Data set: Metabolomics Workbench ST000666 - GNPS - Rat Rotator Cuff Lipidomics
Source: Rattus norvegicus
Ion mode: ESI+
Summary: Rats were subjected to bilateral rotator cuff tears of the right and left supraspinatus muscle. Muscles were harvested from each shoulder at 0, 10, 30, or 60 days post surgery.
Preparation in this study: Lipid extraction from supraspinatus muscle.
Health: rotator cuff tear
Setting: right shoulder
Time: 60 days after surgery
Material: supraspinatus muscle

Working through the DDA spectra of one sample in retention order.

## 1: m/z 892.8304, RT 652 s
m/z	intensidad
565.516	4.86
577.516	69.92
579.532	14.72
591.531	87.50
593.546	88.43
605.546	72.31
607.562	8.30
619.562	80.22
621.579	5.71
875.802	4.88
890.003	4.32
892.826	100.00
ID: [M+NH4]+ of TG 53:1, C56H106O6 (rule-based lipid annotation). Only the total of carbons and double bonds is known.
Peaks:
  565.516 C36H69O4+
  577.516 C37H69O4+
  579.532 C37H71O4+
  591.531 C38H71O4+
  605.546 C39H73O4+
  607.562 C39H75O4+
  619.562 C40H75O4+
  621.579 C40H77O4+
  875.802 C56H107O6+ (loss of NH3)
  892.826 C56H110NO6+ precursor

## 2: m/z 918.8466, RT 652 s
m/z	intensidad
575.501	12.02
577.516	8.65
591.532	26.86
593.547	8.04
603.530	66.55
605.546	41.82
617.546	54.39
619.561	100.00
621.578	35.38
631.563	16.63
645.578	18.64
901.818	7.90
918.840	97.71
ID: Level 3: TG 55:2 | C58H108O6 | [M+NH4]+.
Peaks:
  575.501 C37H67O4+
  577.516 C37H69O4+
  591.532 C38H71O4+
  593.547 C38H73O4+
  605.546 C39H73O4+
  621.578 C40H77O4+
  631.563 C41H75O4+
  645.578 C42H77O4+
  901.818 C58H109O6+ (loss of NH3)
  918.840 C58H112NO6+ precursor

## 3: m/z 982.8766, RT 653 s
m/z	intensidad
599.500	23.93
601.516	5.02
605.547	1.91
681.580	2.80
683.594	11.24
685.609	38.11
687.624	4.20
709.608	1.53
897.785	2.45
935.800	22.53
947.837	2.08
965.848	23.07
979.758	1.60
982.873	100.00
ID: triacylglycerol; TG 60:5; C63H112O6; [M+NH4]+.
Peaks:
  599.500 C39H67O4+
  601.516 C39H69O4+
  605.547 C39H73O4+
  681.580 C45H77O4+
  683.594 C45H79O4+
  685.609 C45H81O4+
  687.624 C45H83O4+
  897.785 C58H105O6+ (loss of C5H11N)
  947.837 C63H111O5+ (loss of H2O + NH3)
  965.848 C63H113O6+ (loss of NH3)
  982.873 C63H116NO6+ precursor

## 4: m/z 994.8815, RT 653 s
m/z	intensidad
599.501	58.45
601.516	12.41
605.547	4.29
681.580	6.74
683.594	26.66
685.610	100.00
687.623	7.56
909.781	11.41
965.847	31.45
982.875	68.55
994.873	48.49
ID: The ion is best explained as C64H116NO6+.
Peaks:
  599.501 C39H67O4+
  601.516 C39H69O4+
  605.547 C39H73O4+
  681.580 C45H77O4+
  683.594 C45H79O4+
  685.610 C45H81O4+
  909.781 C58H103NO6+•
  965.847 C63H113O6+ (loss of CH3N)
  994.873 C64H116NO6+ precursor

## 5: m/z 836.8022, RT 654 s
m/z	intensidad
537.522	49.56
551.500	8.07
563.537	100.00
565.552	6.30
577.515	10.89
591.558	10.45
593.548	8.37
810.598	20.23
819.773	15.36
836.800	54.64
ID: Ion formula C53H106NO5+; adduct and structure open. Likely class: Glycerolipids. Confidence 0.99.
Peaks:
  537.522 C35H69O3+
  551.500 C35H67O4+
  563.537 C37H71O3+
  565.552 C37H73O3+
  593.548 C38H73O4+
  836.800 C53H106NO5+ precursor

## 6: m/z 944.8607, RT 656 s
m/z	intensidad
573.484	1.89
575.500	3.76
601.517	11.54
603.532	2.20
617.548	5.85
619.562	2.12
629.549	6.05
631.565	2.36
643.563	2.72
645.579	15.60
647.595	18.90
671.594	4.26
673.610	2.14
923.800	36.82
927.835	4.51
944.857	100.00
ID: Level 3: TG 57:3 | C60H110O6 | [M+NH4]+. Sum composition; the individual chains are not resolved.
Peaks:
  573.484 C37H65O4+
  575.500 C37H67O4+
  601.517 C39H69O4+
  603.532 C39H71O4+
  617.548 C40H73O4+
  619.562 C40H75O4+
  629.549 C41H73O4+
  631.565 C41H75O4+
  643.563 C42H75O4+
  645.579 C42H77O4+
  647.595 C42H79O4+
  671.594 C44H79O4+
  673.610 C44H81O4+
  927.835 C60H111O6+ (loss of NH3)
  944.857 C60H114NO6+ precursor

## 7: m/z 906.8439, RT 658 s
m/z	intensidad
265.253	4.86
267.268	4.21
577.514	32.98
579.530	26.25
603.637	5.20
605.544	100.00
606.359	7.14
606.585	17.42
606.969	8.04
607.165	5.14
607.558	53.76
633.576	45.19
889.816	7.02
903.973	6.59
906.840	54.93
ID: [M+NH4]+ of TG 54:1, C57H108O6 (rule-based lipid annotation). Only the total of carbons and double bonds is known.
Peaks:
  265.253 C18H33O+
  267.268 C18H35O+
  606.585 C39H76NO3+
  889.816 C57H109O6+ (loss of NH3)
  906.840 C57H112NO6+ precursor

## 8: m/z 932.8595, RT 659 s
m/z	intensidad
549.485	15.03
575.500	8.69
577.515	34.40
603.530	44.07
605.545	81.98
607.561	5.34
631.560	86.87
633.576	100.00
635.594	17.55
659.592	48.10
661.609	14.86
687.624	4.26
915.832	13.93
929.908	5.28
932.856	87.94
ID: triacylglycerol; TG 56:2; C59H110O6; [M+NH4]+.
Peaks:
  549.485 C35H65O4+
  575.500 C37H67O4+
  635.594 C41H79O4+
  661.609 C43H81O4+
  687.624 C45H83O4+
  915.832 C59H111O6+ (loss of NH3)
  932.856 C59H114NO6+ precursor

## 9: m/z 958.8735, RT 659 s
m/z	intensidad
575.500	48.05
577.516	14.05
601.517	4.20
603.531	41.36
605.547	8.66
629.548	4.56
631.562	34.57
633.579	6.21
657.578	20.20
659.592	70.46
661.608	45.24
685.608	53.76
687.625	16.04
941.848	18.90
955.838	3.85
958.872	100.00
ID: [M+NH4]+ of TG 58:3, C61H112O6 (rule-based lipid annotation). Sum composition; the individual chains are not resolved.
Peaks:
  575.500 C37H67O4+
  577.516 C37H69O4+
  601.517 C39H69O4+
  603.531 C39H71O4+
  605.547 C39H73O4+
  629.548 C41H73O4+
  631.562 C41H75O4+
  633.579 C41H77O4+
  657.578 C43H77O4+
  687.625 C45H83O4+
  941.848 C61H113O6+ (loss of NH3)
  958.872 C61H116NO6+ precursor

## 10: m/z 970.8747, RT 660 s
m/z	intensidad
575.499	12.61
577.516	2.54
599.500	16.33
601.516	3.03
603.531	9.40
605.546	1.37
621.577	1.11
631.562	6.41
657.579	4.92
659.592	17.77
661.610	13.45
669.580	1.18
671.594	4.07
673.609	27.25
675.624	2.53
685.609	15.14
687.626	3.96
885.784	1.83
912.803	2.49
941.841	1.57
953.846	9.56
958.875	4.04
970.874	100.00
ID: [M+NH4]+ of TG 59:4, C62H112O6 (rule-based lipid annotation). Sum composition; the individual chains are not resolved.
Peaks:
  577.516 C37H69O4+
  599.500 C39H67O4+
  601.516 C39H69O4+
  631.562 C41H75O4+
  657.579 C43H77O4+
  661.610 C43H81O4+
  669.580 C44H77O4+
  671.594 C44H79O4+
  673.609 C44H81O4+
  685.609 C45H81O4+
  687.626 C45H83O4+
  912.803 C58H106NO6+ (loss of C4H10)
  970.874 C62H116NO6+ precursor

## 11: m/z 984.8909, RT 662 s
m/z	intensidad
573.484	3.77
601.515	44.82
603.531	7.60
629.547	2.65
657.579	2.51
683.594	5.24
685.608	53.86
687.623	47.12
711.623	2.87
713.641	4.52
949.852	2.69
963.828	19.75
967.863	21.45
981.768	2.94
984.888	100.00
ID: triacylglycerol; TG 60:4; C63H114O6; [M+NH4]+. Sum composition; the individual chains are not resolved.
Peaks:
  573.484 C37H65O4+
  603.531 C39H71O4+
  629.547 C41H73O4+
  657.579 C43H77O4+
  683.594 C45H79O4+
  713.641 C47H85O4+
  949.852 C63H113O5+ (loss of H2O + NH3)
  967.863 C63H115O6+ (loss of NH3)
  984.888 C63H118NO6+ precursor

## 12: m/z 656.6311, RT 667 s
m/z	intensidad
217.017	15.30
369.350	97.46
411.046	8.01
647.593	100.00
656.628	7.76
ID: cholesteryl ester; CE 17:0; C44H78O2; [M+NH4]+.
Peaks:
  369.350 C27H45+
  656.628 C44H82NO2+ precursor

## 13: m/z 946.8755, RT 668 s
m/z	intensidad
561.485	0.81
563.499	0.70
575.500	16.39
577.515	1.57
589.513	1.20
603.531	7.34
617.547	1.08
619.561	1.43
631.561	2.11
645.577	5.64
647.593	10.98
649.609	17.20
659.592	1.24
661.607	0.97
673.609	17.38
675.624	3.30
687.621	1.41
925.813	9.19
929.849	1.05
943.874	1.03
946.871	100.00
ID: Level 3: TG 57:2 | C60H112O6 | [M+NH4]+.
Peaks:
  561.485 C36H65O4+
  575.500 C37H67O4+
  577.515 C37H69O4+
  603.531 C39H71O4+
  617.547 C40H73O4+
  647.593 C42H79O4+
  649.609 C42H81O4+
  673.609 C44H81O4+
  929.849 C60H113O6+ (loss of NH3)
  946.871 C60H116NO6+ precursor

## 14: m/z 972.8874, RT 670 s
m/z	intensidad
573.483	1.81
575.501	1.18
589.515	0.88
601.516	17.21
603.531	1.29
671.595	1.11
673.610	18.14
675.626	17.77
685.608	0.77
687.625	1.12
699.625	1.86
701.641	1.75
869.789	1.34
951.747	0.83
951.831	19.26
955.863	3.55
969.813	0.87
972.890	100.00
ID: Level 3: TG 59:3 | C62H114O6 | [M+NH4]+.
Peaks:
  575.501 C37H67O4+
  589.515 C38H69O4+
  601.516 C39H69O4+
  671.595 C44H79O4+
  673.610 C44H81O4+
  675.626 C44H83O4+
  687.625 C45H83O4+
  699.625 C46H83O4+
  701.641 C46H85O4+
  955.863 C62H115O6+ (loss of NH3)
  972.890 C62H118NO6+ precursor

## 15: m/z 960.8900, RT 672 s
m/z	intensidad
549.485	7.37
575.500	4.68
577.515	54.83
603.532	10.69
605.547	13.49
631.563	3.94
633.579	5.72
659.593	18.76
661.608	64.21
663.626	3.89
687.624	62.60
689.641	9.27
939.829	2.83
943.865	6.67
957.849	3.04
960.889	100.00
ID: Level 3: TG 58:2 | C61H114O6 | [M+NH4]+.
Peaks:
  549.485 C35H65O4+
  575.500 C37H67O4+
  603.532 C39H71O4+
  605.547 C39H73O4+
  631.563 C41H75O4+
  633.579 C41H77O4+
  659.593 C43H79O4+
  663.626 C43H83O4+
  689.641 C45H85O4+
  943.865 C61H115O6+ (loss of NH3)
  960.889 C61H118NO6+ precursor

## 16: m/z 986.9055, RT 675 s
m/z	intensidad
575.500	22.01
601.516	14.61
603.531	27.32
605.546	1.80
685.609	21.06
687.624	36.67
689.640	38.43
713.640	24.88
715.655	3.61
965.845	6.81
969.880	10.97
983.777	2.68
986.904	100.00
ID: triacylglycerol; TG 60:3; C63H116O6; [M+NH4]+. Only the total of carbons and double bonds is known.
Peaks:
  575.500 C37H67O4+
  601.516 C39H69O4+
  603.531 C39H71O4+
  685.609 C45H81O4+
  687.624 C45H83O4+
  689.640 C45H85O4+
  713.640 C47H85O4+
  715.655 C47H87O4+
  969.880 C63H117O6+ (loss of NH3)
  986.904 C63H120NO6+ precursor

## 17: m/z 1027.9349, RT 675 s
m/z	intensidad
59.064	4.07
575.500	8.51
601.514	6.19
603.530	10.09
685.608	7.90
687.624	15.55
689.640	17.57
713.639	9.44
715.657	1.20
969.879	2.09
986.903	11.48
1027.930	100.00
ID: Ion formula C65H123N2O6+; adduct and structure open. Another ion of the same compound would help confirm this. Confidence 0.94.
Peaks:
  601.514 C34H69N2O6+
  603.530 C34H71N2O6+
  685.608 C40H81N2O6+
  713.639 C42H85N2O6+
  969.879 C63H117O6+ (loss of C2H6N2)
  986.903 C62H118N2O6+•
  1027.930 C65H123N2O6+ precursor

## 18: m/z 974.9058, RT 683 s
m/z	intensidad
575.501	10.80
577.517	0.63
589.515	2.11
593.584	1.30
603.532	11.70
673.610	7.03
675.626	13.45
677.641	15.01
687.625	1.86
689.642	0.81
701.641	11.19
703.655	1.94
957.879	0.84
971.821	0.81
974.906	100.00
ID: triacylglycerol; TG 59:2; C62H116O6; [M+NH4]+.
Peaks:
  575.501 C37H67O4+
  577.517 C37H69O4+
  593.584 C39H77O3+
  603.532 C39H71O4+
  673.610 C44H81O4+
  675.626 C44H83O4+
  677.641 C44H85O4+
  687.625 C45H83O4+
  689.642 C45H85O4+
  701.641 C46H85O4+
  703.655 C46H87O4+
  957.879 C62H117O6+ (loss of NH3)
  974.906 C62H120NO6+ precursor

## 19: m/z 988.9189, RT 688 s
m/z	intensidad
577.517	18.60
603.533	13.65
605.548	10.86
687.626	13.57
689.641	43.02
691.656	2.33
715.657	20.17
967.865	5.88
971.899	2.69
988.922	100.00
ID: [M+NH4]+ of TG 60:2, C63H118O6 (rule-based lipid annotation). Only the total of carbons and double bonds is known.
Peaks:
  577.517 C37H69O4+
  603.533 C39H71O4+
  605.548 C39H73O4+
  687.626 C45H83O4+
  689.641 C45H85O4+
  691.656 C45H87O4+
  715.657 C47H87O4+
  971.899 C63H119O6+ (loss of NH3)
  988.922 C63H122NO6+ precursor

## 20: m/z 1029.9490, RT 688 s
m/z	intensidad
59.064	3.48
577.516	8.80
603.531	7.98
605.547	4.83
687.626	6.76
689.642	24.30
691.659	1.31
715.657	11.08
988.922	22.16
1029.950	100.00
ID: Ion formula C65H125N2O6+; adduct and structure open. Another ion of the same compound would help confirm this. Confidence 0.92.
Peaks:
  691.659 C45H87O4+
  988.922 C63H122NO6+ (loss of C2H3N)
  1029.950 C65H125N2O6+ precursor

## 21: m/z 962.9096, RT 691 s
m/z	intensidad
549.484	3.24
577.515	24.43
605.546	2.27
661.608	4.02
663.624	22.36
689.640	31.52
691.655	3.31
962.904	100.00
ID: Level 3: TG 58:1 | C61H116O6 | [M+NH4]+. Only the total of carbons and double bonds is known.
Peaks:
  577.515 C37H69O4+
  663.624 C43H83O4+
  689.640 C45H85O4+
  962.904 C61H120NO6+ precursor

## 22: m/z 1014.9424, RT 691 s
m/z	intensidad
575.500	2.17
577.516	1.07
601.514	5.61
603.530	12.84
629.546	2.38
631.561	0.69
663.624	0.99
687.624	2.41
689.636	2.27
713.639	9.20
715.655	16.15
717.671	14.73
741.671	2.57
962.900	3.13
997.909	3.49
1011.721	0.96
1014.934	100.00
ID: triacylglycerol; TG 62:3; C65H120O6; [M+NH4]+.
Peaks:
  575.500 C37H67O4+
  577.516 C37H69O4+
  663.624 C43H83O4+
  687.624 C45H83O4+
  713.639 C47H85O4+
  717.671 C47H89O4+
  741.671 C49H89O4+
  962.900 C65H118O4+•
  997.909 C65H121O6+ (loss of NH3)
  1014.934 C65H124NO6+ precursor

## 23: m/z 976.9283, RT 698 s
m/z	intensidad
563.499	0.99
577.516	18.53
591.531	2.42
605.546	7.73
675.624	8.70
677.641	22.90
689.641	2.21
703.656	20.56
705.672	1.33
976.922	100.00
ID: [M+NH4]+ of TG 59:1, C62H118O6 (rule-based lipid annotation). Only the total of carbons and double bonds is known.
Peaks:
  577.516 C37H69O4+
  591.531 C38H71O4+
  677.641 C44H85O4+
  689.641 C45H85O4+
  703.656 C46H87O4+
  705.672 C46H89O4+
  976.922 C62H122NO6+ precursor

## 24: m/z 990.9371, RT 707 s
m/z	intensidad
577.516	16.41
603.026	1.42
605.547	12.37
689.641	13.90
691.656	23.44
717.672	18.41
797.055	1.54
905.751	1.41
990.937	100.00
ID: Lipid: TG 60:1 (C63H120O6, [M+NH4]+).
Peaks:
  577.516 C37H69O4+
  605.547 C39H73O4+
  689.641 C45H85O4+
  691.656 C45H87O4+
  717.672 C47H89O4+
  990.937 C63H124NO6+ precursor

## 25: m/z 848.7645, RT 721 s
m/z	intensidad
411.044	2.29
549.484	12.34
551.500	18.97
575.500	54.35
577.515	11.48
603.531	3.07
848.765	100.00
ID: [M+NH4]+ of TG 50:2, C53H98O6 (rule-based lipid annotation).
Peaks:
  549.484 C35H65O4+
  551.500 C35H67O4+
  575.500 C37H67O4+
  577.515 C37H69O4+
  603.531 C39H71O4+
  848.765 C53H102NO6+ precursor
